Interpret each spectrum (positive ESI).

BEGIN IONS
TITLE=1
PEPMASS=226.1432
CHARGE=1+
226.143 100 C12H20NO3+ precursor
85.028 98 C4H5O2+
121.101 53 C9H13+
135.044 49
191.106 48 C12H15O2+
163.003 48
163.112 42 C11H15O+
142.086 41
108.081 38
180.101 31 C10H14NO2+
81.070 30 C6H9+
145.101 30 C11H13+
84.960 26
107.049 26 C7H7O+
END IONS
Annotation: Ion formula C12H20NO3+; adduct and structure open. RT = 3.5 min

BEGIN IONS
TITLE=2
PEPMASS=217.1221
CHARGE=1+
217.122 100 C14H17O2+ precursor
171.117 82 C13H15+
133.065 72 C9H9O+
97.101 56 C7H13+
125.096 55 C8H13O+
158.060 40
157.101 38 C12H13+
199.112 34 C14H15O+
55.055 30 C4H7+
189.128 27 C13H17O+
143.086 24 C11H11+
129.070 23 C10H9+
105.070 22 C8H9+
176.070 19
END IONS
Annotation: Ion formula C14H17O2+; adduct and structure open. RT = 3.5 min

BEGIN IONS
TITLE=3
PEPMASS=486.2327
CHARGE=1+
85.028 100 C4H5O2+
310.200 50 C17H28NO4+
486.233 19 C23H36NO10+ precursor
61.040 15
121.101 11 C9H13+
114.066 11
151.076 9 C9H11O2+
251.127 8 C14H19O4+
93.070 7 C7H9+
149.096 6 C10H13O+
151.112 5 C10H15O+
311.205 4
107.086 4
69.034 4
END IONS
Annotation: Likely formula C23H35NO10 ([M+H]+, ion C23H36NO10+). RT = 3.5 min

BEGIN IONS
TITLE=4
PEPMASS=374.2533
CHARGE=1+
374.253 100 C19H36NO6+ precursor
109.101 38 C8H13+
135.117 30 C10H15+
127.112 28 C8H15O+
85.028 27 C4H5O2+
153.127 26 C10H17O+
60.081 19 C3H10N+
171.138 16 C10H19O2+
67.054 12 C5H7+
93.070 11 C7H9+
107.085 10 C8H11+
57.070 10 C4H9+
213.148 7 C12H21O3+
81.070 7 C6H9+
END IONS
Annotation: CAR 12:1;O2, C19H35NO6, [M+H]+; acylcarnitine by its class-specific fragments. RT = 3.5 min

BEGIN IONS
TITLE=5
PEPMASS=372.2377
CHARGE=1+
372.238 100 C19H34NO6+ precursor
85.028 58 C4H5O2+
133.101 29 C10H13+
60.081 19 C3H10N+
81.070 16 C6H9+
67.055 14 C5H7+
147.117 14 C11H15+
193.122 13 C12H17O2+
165.127 10 C11H17O+
151.112 10 C10H15O+
95.085 10 C7H11+
123.117 9 C9H15+
109.101 8 C8H13+
144.102 7 C7H14NO2+
END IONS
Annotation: Fragments are those of a acylcarnitine. Mass fits CAR 12:2;O2, C19H33NO6, as [M+H]+. Only the carbons, unsaturation and extra oxygens of the chain are known. RT = 3.5 min

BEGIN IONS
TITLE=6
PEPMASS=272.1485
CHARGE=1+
148.060 100 C5H10NO4+
130.050 94 C5H8NO3+
84.044 45 C4H6NO+
97.101 36 C7H13+
102.055 34 C4H8NO2+
55.055 25 C4H7+
125.096 25 C8H13O+
272.149 19 C13H22NO5+ precursor
83.086 9 C6H11+
81.070 8 C6H9+
61.040 7
107.085 7 C8H11+
67.054 6 C5H7+
147.117 6
END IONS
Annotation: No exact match. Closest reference: 3-hydroxylauroyl glutamic acid, CCCCCCCCCC(O)CC(=O)NC(CCC(=O)O)C(=O)O ([M+H-H2O]+ 328.2118), shifted by -56.0626 (-C4H8). That gives C13H22NO5+. The scaffold is a hypothesis. RT = 3.5 min

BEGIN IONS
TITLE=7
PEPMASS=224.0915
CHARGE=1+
149.060 100 C9H9O2+
178.098 17
93.070 8 C7H9+
114.066 5
107.085 4 C8H11+
95.086 4 C7H11+
150.064 4
79.054 3
81.070 3
121.065 3
121.101 3
67.055 3
119.085 3
91.054 3
END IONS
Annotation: Ion formula C11H14NO4+; adduct and structure open. RT = 3.5 min

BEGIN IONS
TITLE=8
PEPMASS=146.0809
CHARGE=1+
86.060 100 C4H8NO+
100.076 49 C5H10NO+
146.081 34 C6H12NO3+ precursor
99.044 28 C5H7O2+
82.065 9 C5H8N+
71.049 8 C4H7O+
128.070 8 C6H10NO2+
87.044 7 C4H7O2+
85.028 7 C4H5O2+
127.039 6
105.070 5
81.034 5 C5H5O+
104.070 4 C4H10NO2+
55.055 4
END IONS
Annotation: Likely formula C6H11NO3 ([M+H]+, ion C6H12NO3+). RT = 3.5 min

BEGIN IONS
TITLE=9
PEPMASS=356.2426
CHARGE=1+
356.243 100 C19H34NO5+ precursor
85.028 99 C4H5O2+
149.132 49 C11H17+
135.117 33 C10H15+
119.085 24 C9H11+
60.081 21 C3H10N+
177.127 19 C12H17O+
93.070 18 C7H9+
159.117 13 C12H15+
133.101 11 C10H13+
81.070 10 C6H9+
107.085 9 C8H11+
95.085 9 C7H11+
91.054 7 C7H7+
END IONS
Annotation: acylcarnitine; CAR 12:2;O; C19H33NO5; [M+H]+. RT = 3.5 min

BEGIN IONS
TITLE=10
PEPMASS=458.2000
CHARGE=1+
151.075 100 C9H11O2+
247.132 41 C15H19O3+
167.070 24 C9H11O3+
265.143 22 C15H21O4+
141.018 7 C6H5O4+
283.151 7
281.171 7
229.122 6 C15H17O2+
193.085 5 C11H13O3+
114.066 4
205.086 4 C12H13O3+
152.079 4
168.074 3
85.028 3
END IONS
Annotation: Likely formula C21H28O10 ([M+NH4]+, ion C21H32NO10+). RT = 3.5 min.
Candidates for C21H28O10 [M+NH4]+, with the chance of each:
- gamma-CEHC glucuronide, Cc1c(OC2OC(C(=O)O)C(O)C(O)C2O)cc2c(c1C)OC(C)(CCC(=O)O)CC2 (0.45)
- not listed (0.55)

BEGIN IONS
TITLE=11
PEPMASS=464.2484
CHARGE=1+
235.169 100 C15H23O2+
147.117 96 C11H15+
253.179 85 C15H25O3+
217.159 56 C15H21O+
107.085 48 C8H11+
125.096 44 C8H13O+
111.080 40 C7H11O+
189.164 39 C14H21+
109.101 36 C8H13+
61.040 36
153.127 35 C10H17O+
145.101 31 C11H13+
135.117 24 C10H15+
229.143 18 C12H21O4+
END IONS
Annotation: Likely formula C21H34O10 ([M+NH4]+, ion C21H38NO10+). RT = 3.6 min

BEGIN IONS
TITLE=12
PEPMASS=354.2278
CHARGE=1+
85.028 100 C4H5O2+
354.228 72 C19H32NO5+ precursor
145.049 21 C6H9O4+
103.039 21 C4H7O3+
133.101 18 C10H13+
60.081 15 C3H10N+
81.070 14 C6H9+
100.076 11 C5H10NO+
93.070 8 C7H9+
105.070 7 C8H9+
193.122 7 C12H17O2+
144.102 6 C7H14NO2+
95.085 6 C7H11+
91.054 6 C7H7+
END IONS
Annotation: CAR 12:3;O, C19H31NO5, [M+H]+; acylcarnitine by its class-specific fragments. RT = 3.6 min

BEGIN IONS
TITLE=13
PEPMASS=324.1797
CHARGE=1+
85.028 100 C4H5O2+
86.032 23
162.099 9
324.177 9 C17H26NO5+ precursor
60.081 8 C3H10N+
161.096 7 C11H13O+
264.132 7
91.054 6 C7H7+
135.080 4 C9H11O+
81.070 4 C6H9+
181.086 4 C10H13O3+
59.050 4
163.075 4
122.027 4
END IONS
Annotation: Ion formula C17H26NO5+; adduct and structure open. RT = 3.6 min

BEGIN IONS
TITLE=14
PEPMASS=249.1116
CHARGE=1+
207.101 100 C12H15O3+
153.054 59 C8H9O3+
189.091 32 C12H13O2+
55.055 25 C4H7+
165.054 25 C9H9O3+
203.143 10
161.096 9 C11H13O+
189.164 8
81.070 8 C6H9+
119.085 7 C9H11+
133.101 6 C10H13+
231.137 6
203.106 6 C13H15O2+
249.109 6 C14H17O4+ precursor
END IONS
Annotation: Ion formula C14H17O4+; adduct and structure open. RT = 3.6 min

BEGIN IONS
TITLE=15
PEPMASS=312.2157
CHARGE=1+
85.028 100 C4H5O2+
312.216 73 C17H30NO4+ precursor
123.117 50 C9H15+
253.143 18 C14H21O4+
60.081 13 C3H10N+
81.070 8 C6H9+
67.055 7 C5H7+
151.112 7 C10H15O+
93.070 6 C7H9+
169.122 3
144.102 3
86.032 2
END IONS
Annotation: Fragments are those of a acylcarnitine. Mass fits CAR 10:2, C17H29NO4, as [M+H]+. RT = 3.6 min

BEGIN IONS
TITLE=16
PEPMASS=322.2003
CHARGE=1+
85.028 100 C4H5O2+
165.091 41 C10H13O2+
322.201 36 C18H28NO4+ precursor
161.096 20 C11H13O+
263.127 12 C15H19O4+
60.081 9 C3H10N+
91.054 8 C7H7+
166.094 7
133.101 3
144.102 2
END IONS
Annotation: Ion formula C18H28NO4+; adduct and structure open. RT = 3.6 min

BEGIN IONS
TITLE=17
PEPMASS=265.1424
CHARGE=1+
151.075 100 C9H11O2+
165.055 37
223.096 11
247.132 8 C15H19O3+
205.086 4
229.122 3 C15H17O2+
152.079 3
203.106 3 C13H15O2+
127.075 2
163.075 2
END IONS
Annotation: Tentative: Gamma-CEHC (C15H20O4, [M+H]+), Cc1c(O)cc2c(c1C)OC(C)(CCC(=O)O)CC2, or a close isomer. RT = 3.6 min

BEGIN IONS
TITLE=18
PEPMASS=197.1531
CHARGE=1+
161.132 100 C12H17+
179.143 58 C12H19O+
95.085 54 C7H11+
137.132 46 C10H17+
81.070 43 C6H9+
119.085 38 C9H11+
135.117 30 C10H15+
133.101 27 C10H13+
105.070 20 C8H9+
93.070 15 C7H9+
121.101 13 C9H13+
67.054 12 C5H7+
91.054 11 C7H7+
107.085 10 C8H11+
END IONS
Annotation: Ion formula C12H21O2+; adduct and structure open. RT = 3.6 min

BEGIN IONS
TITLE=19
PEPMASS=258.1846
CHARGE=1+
258.185 100 C17H24NO+ precursor
215.143 21 C15H19O+
213.127 11 C15H17O+
147.080 4 C10H11O+
159.080 2 C11H11O+
229.158 2 C16H21O+
216.146 1
171.080 1 C12H11O+
121.065 1 C8H9O+
173.096 1 C12H13O+
241.159 1 C17H21O+
214.131 1
81.070 1
107.049 1
END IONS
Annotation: Ion formula C17H24NO+; adduct and structure open. RT = 3.6 min

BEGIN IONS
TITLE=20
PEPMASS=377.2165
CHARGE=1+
255.159 100 C14H23O4+
237.148 75
219.138 64
209.153 57 C13H21O2+
173.132 56 C13H17+
201.127 40 C14H17O+
191.143 40 C13H19O+
95.085 29 C7H11+
121.065 26 C8H9O+
135.080 25 C9H11O+
87.044 21 C4H7O2+
167.143 20 C11H19O+
81.070 20 C6H9+
183.117 17 C14H15+
END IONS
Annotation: Likely formula C18H32O8 ([M+H]+, ion C18H33O8+). RT = 3.7 min

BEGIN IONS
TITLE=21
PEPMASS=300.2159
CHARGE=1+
85.028 100 C4H5O2+
300.216 41 C16H30NO4+ precursor
241.143 15 C13H21O4+
111.117 11 C8H15+
60.081 9 C3H10N+
139.112 9 C9H15O+
69.070 7 C5H9+
223.096 3
144.102 2
165.054 2
END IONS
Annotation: Level 3: CAR 9:1 | C16H29NO4 | [M+H]+. RT = 3.7 min

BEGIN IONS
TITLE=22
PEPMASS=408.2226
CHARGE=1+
197.153 100 C12H21O2+
137.132 94 C10H17+
179.143 76 C12H19O+
231.092 55
230.089 46
229.086 44
161.132 38 C12H17+
151.039 30 C8H7O3+
105.033 18 C7H5O+
81.070 17 C6H9+
152.042 17
95.085 15 C7H11+
232.094 14
153.044 14
END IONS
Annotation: Likely formula C18H30O9 ([M+NH4]+, ion C18H34NO9+). RT = 3.7 min

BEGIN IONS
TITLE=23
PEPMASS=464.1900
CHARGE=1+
203.070 100 C12H11O3+
288.159 89 C17H22NO3+
137.060 14 C8H9O2+
61.040 12
233.190 10 C16H25O+
464.190 9 C23H30NO9+ precursor
193.122 9 C12H17O2+
229.143 9 C12H21O4+
215.180 8 C16H23+
289.162 8
251.200 7
133.101 6 C10H13+
81.070 6 C6H9+
204.073 6
END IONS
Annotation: Likely formula C23H29NO9 ([M+H]+, ion C23H30NO9+). RT = 3.7 min.
Candidates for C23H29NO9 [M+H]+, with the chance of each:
- COc1cc(C=CC=CC(=O)N2CCCCC2)ccc1OC1OC(C(=O)O)C(O)C(O)C1O (in silico) (0.22)
- not listed (0.78)

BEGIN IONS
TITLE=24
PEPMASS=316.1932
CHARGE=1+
161.132 100 C12H17+
93.070 69 C7H9+
299.167 65 C16H27O3S+
119.085 64 C9H11+
81.070 60 C6H9+
95.085 59 C7H11+
121.101 56 C9H13+
85.065 45 C5H9O+
175.148 44 C13H19+
203.143 43 C14H19O+
79.054 41 C6H7+
105.070 41 C8H9+
91.054 40 C7H7+
221.154 38 C14H21O2+
END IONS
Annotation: Best ion formula, uncertain: C16H30NO3S+. RT = 3.7 min

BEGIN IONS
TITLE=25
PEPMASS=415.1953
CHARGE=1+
221.154 100 C14H21O2+
239.164 100 C14H23O3+
203.143 70 C14H19O+
175.148 44 C13H19+
161.132 41 C12H17+
95.085 40 C7H11+
113.096 37 C7H13O+
81.070 35 C6H9+
119.085 31 C9H11+
147.117 29 C11H15+
133.101 27 C10H13+
107.086 24 C8H11+
185.132 24 C14H17+
149.096 24 C10H13O+
END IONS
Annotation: Ion formula C20H31O9+; adduct and structure open. RT = 3.7 min

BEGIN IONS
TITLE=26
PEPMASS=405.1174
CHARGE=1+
229.086 100 C14H13O3+
151.039 35 C8H7O3+
105.033 16 C7H5O+
230.089 6
85.028 4 C4H5O2+
113.023 2
END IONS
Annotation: Likely formula C20H20O9 ([M+H]+, ion C20H21O9+). RT = 3.7 min.
Candidates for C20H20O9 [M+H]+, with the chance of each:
- COc1ccc(C(=O)c2ccccc2)c(OC2OC(C(=O)O)C(O)C(O)C2O)c1 (in silico) (0.20)
- not listed (0.80)

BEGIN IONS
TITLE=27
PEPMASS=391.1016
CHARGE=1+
215.070 100 C13H11O3+
137.023 34 C7H5O3+
149.023 21 C8H5O3+
179.143 7
105.033 7 C7H5O+
216.073 5
197.153 5
161.132 5
137.132 5
95.085 3
71.086 3
167.034 2
END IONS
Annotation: Likely formula C19H18O9 ([M+H]+, ion C19H19O9+). RT = 3.7 min

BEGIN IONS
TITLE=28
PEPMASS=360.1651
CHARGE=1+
121.101 100 C9H13+
167.107 59 C10H15O2+
93.070 41 C7H9+
149.096 28 C10H13O+
79.054 23 C6H7+
185.117 22 C10H17O3+
85.028 22 C4H5O2+
81.070 19 C6H9+
111.044 17 C6H7O2+
300.162 17
95.085 16 C7H11+
230.121 14
131.085 12 C10H11+
67.055 11 C5H7+
END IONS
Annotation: Likely formula C16H22O8 ([M+NH4]+, ion C16H26NO8+). RT = 3.7 min

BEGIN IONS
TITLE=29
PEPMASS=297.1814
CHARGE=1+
130.050 100 C5H8NO3+
147.076 45 C5H11N2O3+
61.040 34
129.066 32 C5H9N2O2+
109.101 30 C8H13+
84.044 29 C4H6NO+
151.112 22 C10H15O+
133.101 17 C10H13+
81.070 14 C6H9+
167.994 13
101.071 12 C4H9N2O+
279.158 11
261.148 10
83.060 10 C4H7N2+
END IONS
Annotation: Likely formula C15H24N2O4 ([M+H]+, ion C15H25N2O4+). RT = 3.7 min

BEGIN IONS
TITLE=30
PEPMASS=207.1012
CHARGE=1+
147.080 100 C10H11O+
161.096 71 C11H13O+
189.091 58 C12H13O2+
207.099 30 C12H15O3+ precursor
119.085 21 C9H11+
105.070 21 C8H9+
143.085 18 C11H11+
107.049 15 C7H7O+
133.101 14 C10H13+
147.117 14
91.054 14 C7H7+
129.070 12 C10H9+
84.960 9
171.080 9 C12H11O+
END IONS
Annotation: Ion formula C12H15O3+; adduct and structure open. RT = 3.7 min

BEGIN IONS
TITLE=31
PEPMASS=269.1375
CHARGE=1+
145.101 100 C11H13+
187.112 89 C13H15O+
233.117 84 C14H17O3+
223.133 80 C13H19O3+
131.085 68 C10H11+
173.096 61 C12H13O+
93.070 57 C7H9+
91.054 56 C7H7+
169.101 55 C13H13+
81.070 53 C6H9+
159.116 51 C12H15+
215.107 49 C14H15O2+
205.122 48 C13H17O2+
105.070 48 C8H9+
END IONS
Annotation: Ion formula C14H21O5+; adduct and structure open. RT = 3.7 min

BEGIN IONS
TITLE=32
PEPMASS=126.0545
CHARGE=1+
126.055 100 C6H8NO2+ precursor
108.044 54 C6H6NO+
80.050 18 C5H6N+
97.076 17
84.960 15
81.034 15 C5H5O+
96.068 12
84.081 8
98.060 7 C5H8NO+
84.044 7 C4H6NO+
109.028 6 C6H5O2+
81.070 5
85.040 4
55.055 4 C4H7+
END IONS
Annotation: Likely formula C6H7NO2 ([M+H]+, ion C6H8NO2+). RT = 3.7 min.
Candidates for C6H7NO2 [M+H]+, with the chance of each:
- 4-aminobenzene-1,3-diol, Nc1ccc(O)cc1O (0.14)
- 4-Aminocatechol, Nc1ccc(O)c(O)c1 (0.12)
- 3-aminobenzene-1,2-diol, Nc1cccc(O)c1O (0.07)
- 2-aminobenzene-1,3-diol, Nc1c(O)cccc1O (0.05)
- aminohydroquinone, Nc1cc(O)ccc1O (0.04)
- not listed (0.58)

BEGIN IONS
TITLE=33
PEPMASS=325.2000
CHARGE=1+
289.179 100 C18H25O3+
85.028 86 C4H5O2+
162.112 80
271.169 73 C18H23O2+
93.070 65 C7H9+
149.096 60 C10H13O+
103.039 47 C4H7O3+
81.070 47 C6H9+
145.101 40 C11H13+
307.190 37 C18H27O4+
95.085 35 C7H11+
131.085 33 C10H11+
121.101 32 C9H13+
119.086 32 C9H11+
END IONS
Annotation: Ion formula C18H29O5+; adduct and structure open. RT = 3.8 min

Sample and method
Source: Homo sapiens
Mass spectrometer: Q Exactive
Preparation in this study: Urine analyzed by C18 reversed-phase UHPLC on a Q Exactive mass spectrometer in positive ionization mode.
Sample: method: C18 RP-UHPLC positive mode, Q Exactive; material: urine; clinical group: type 1 diabetes
Data set: SEED Grants - - Urine
Keywords: GNPS, Urine, SEED Grants, Metabolomics
MassIVE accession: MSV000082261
